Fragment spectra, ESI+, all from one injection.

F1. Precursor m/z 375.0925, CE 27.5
{69.0344 [2]; 81.0343 [3]; 85.0291 [4] C4H5O2+; 87.0083 [2]; 109.0289 [3]; 127.0393 [100] C6H7O3+}
-> Ion formula C15H19O11+; adduct and structure open. Estimated probability 1.00.

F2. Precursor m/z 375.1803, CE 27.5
{69.0343 [3]; 78.0470 [2]; 79.0550 [5] C6H7+; 81.0706 [2] C6H9+; 91.0548 [7] C7H7+; 94.0418 [4]; 103.0547 [12] C8H7+; 105.0704 [8] C8H9+; 107.0496 [8] C7H7O+; 115.0545 [5]; 117.0704 [2] C9H9+; 119.0495 [2]; 121.0650 [4] C8H9O+; 122.0366 [11] C7H6O2+•; 123.0442 [5]; 124.0522 [2]; 131.0493 [15] C9H7O+; 133.0650 [8] C9H9O+; 135.0805 [5] C9H11O+; 137.0599 [100] C8H9O2+; 145.0645 [2] C10H9O+; 151.0754 [10] C9H11O2+; 161.0601 [4] C10H9O2+; 163.0755 [32] C10H11O2+; 167.0705 [49] C9H11O3+; 167.1180 [4]; 175.0758 [5] C11H11O2+; 177.0912 [18] C11H13O2+; 179.0706 [2] C10H11O3+; 181.0861 [7] C10H13O3+; 187.0757 [2] C12H11O2+; 193.0862 [13] C11H13O3+; 195.1025 [5] C11H15O3+; 293.1172 [2] C19H17O3+ loss of C2H10O3; 325.1429 [5] C20H21O4+ loss of CH6O2; 357.1703 [3] C21H25O5+ loss of H2O}
-> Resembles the [M+H-H2O]+ spectrum of Secoisolariciresinol (COc1cc(CC(CO)C(CO)Cc2ccc(O)c(OC)c2)ccc1O, m/z 345.1697); the precursor differs by +CH2O. Ion formula C21H27O6+. The scaffold is a hypothesis.

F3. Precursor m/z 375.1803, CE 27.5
{69.0343 [4]; 78.0471 [3]; 79.0549 [6] C6H7+; 81.0706 [2]; 91.0549 [7] C7H7+; 93.0705 [2]; 94.0419 [4]; 103.0547 [12] C8H7+; 105.0705 [8] C8H9+; 107.0496 [10] C7H7O+; 115.0547 [2]; 119.0497 [3]; 121.0651 [6] C8H9O+; 122.0365 [10] C7H6O2+•; 123.0444 [5] C7H7O2+; 123.0807 [2]; 131.0494 [15] C9H7O+; 133.0650 [8] C9H9O+; 135.0806 [5] C9H11O+; 137.0598 [100] C8H9O2+; 151.0391 [2]; 151.0755 [12] C9H11O2+; 161.0594 [5] C10H9O2+; 163.0755 [33] C10H11O2+; 167.0705 [51] C9H11O3+; 167.1179 [3]; 175.0752 [6] C11H11O2+; 177.0912 [20] C11H13O2+; 181.0860 [7] C10H13O3+; 193.0861 [14] C11H13O3+; 195.1020 [6] C11H15O3+; 293.1154 [4]; 295.0969 [3]; 325.1442 [4] C20H21O4+ loss of CH6O2; 357.1696 [3]; 375.1807 [3] C21H27O6+ (precursor)}
-> Ion formula C21H27O6+; adduct and structure open. Estimated probability 1.00.
Structure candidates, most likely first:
- COc1cc(CC(CO)C(CO)Cc2cc(OC)c(O)c(OC)c2)ccc1O as [M+H-H2O]+: 0.18
- COc1cc(CC2COCC2Cc2cc(OC)c(O)c(OC)c2)ccc1O as [M+H]+ (in silico): 0.04
- none of these: 0.78

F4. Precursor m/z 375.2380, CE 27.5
{55.0552 [16] C4H7+; 57.0344 [8] C3H5O+; 61.0293 [11] C2H5O2+; 67.0551 [10] C5H7+; 69.0343 [35] C4H5O+; 69.0707 [41] C5H9+; 71.0500 [9] C4H7O+; 81.0341 [14] C5H5O+; 81.0706 [31] C6H9+; 83.0497 [8] C5H7O+; 83.0861 [10] C6H11+; 85.0291 [73] C4H5O2+; 85.0654 [20] C5H9O+; 93.0704 [16] C7H9+; 95.0861 [47] C7H11+; 97.0290 [27] C5H5O2+; 97.1016 [12] C7H13+; 99.0810 [25] C6H11O+; 107.0860 [30] C8H11+; 109.0288 [9] C6H5O2+; 109.1016 [17] C8H13+; 113.0966 [7] C7H13O+; 121.1014 [34] C9H13+; 123.0445 [7] C7H7O2+; 123.1170 [9] C9H15+; 125.0963 [8] C8H13O+; 127.0390 [16] C6H7O3+; 135.1169 [19] C10H15+; 137.1325 [22] C10H17+; 139.1118 [10] C9H15O+; 145.0496 [18] C6H9O4+; 149.1327 [7] C11H17+; 153.1275 [11] C10H17O+; 177.1639 [100] C13H21+; 195.1745 [39] C13H23O+; 213.1849 [42] C13H25O2+}
-> Ion formula C19H35O7+; adduct and structure open. Estimated probability 1.00.

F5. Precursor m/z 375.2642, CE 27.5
{71.0863 [3]; 84.0450 [6] C4H6NO+; 85.0291 [14] C4H5O2+; 86.0607 [2]; 102.0555 [8] C4H8NO2+; 130.0500 [54] C5H8NO3+; 176.1435 [15] C12H18N+; 200.1282 [100] C10H18NO3+; 288.1596 [4] C17H22NO3+ loss of C5H13N; 375.2643 [9] C22H35N2O3+ (precursor)}
-> Best ion formula, uncertain: C22H35N2O3+. Estimated probability 0.70.

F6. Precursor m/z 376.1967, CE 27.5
{69.0342 [3]; 69.0707 [2]; 85.0291 [5] C4H5O2+; 97.0289 [2]; 97.0654 [4]; 124.0760 [30] C7H10NO+; 126.0918 [2]; 136.1122 [3]; 138.0914 [25] C8H12NO+; 140.1070 [3]; 150.1279 [12] C10H16N+; 152.1072 [3]; 178.1228 [12] C11H16NO+; 196.1334 [8] C11H18NO2+; 214.1438 [100] C11H20NO3+; 376.1958 [2] C17H30NO8+ (precursor)}
-> Ion C17H30NO8+, likely [M+H]+ of C17H29NO8; structure open. Estimated probability 0.95.

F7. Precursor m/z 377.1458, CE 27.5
{53.0394 [2] C4H5+; 57.0344 [8] C3H5O+; 61.0293 [3] C2H5O2+; 69.0344 [16] C4H5O+; 71.0135 [2] C3H3O2+; 71.0500 [4] C4H7O+; 73.0292 [2] C3H5O2+; 75.0449 [3] C3H7O2+; 81.0342 [4] C5H5O+; 99.0446 [6] C5H7O2+; 145.0761 [4]; 170.0712 [2]; 172.0871 [35] C10H10N3+; 190.0977 [2] C10H12N3O+; 198.0666 [9] C11H8N3O+; 200.0825 [6] C11H10N3O+; 216.0771 [20] C11H10N3O2+; 243.0880 [79] C12H11N4O2+ (piece *n1c2nc(=O)[nH]c(=O)c-2nc2cc(C)c(C)cc21); 359.1345 [4] C17H19N4O5+ loss of H2O; 377.1457 [100] C17H21N4O6+ (precursor)}
-> [M+H]+, C17H20N4O6, C(O)(CO)C(O)C(O)Cn1c2nc(=O)[nH]c(=O)c-2nc2cc(C)c(C)cc21, Riboflavin [level 2].

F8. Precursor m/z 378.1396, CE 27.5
{53.0393 [16] C4H5+; 85.0293 [25] C4H5O2+; 95.0499 [38] C6H7O+; 119.0497 [17] C8H7O+; 123.0442 [41] C7H7O2+; 140.0473 [99] C7H8O3+•; 145.0286 [24] C9H5O2+; 155.0703 [59] C8H11O3+; 177.0544 [20] C10H9O3+; 179.0342 [52] C9H7O4+; 199.0606 [100] C9H11O5+; 233.0274 [15]}
-> Ion C15H24NO10+, likely [M+NH4]+ of C15H20O10; structure open. Likely class: Tannins. Estimated probability 0.95.
Structure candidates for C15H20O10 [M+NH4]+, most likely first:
- Benzoic acid + 1O, 2MeO, O-Hex, COc1cc(C(=O)OC2OC(CO)C(O)C(O)C2O)cc(OC)c1O: 0.19
- Glucosyringic acid, COc1cc(C(=O)O)cc(OC)c1OC1OC(CO)C(O)C(O)C1O: 0.15
- none of these: 0.66

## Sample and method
Organism listed for the study: Saraca dives
Acquired on: Q Exactive
Project: Reference metabolome of Saraca dives, several tissues, redundant spectra removed
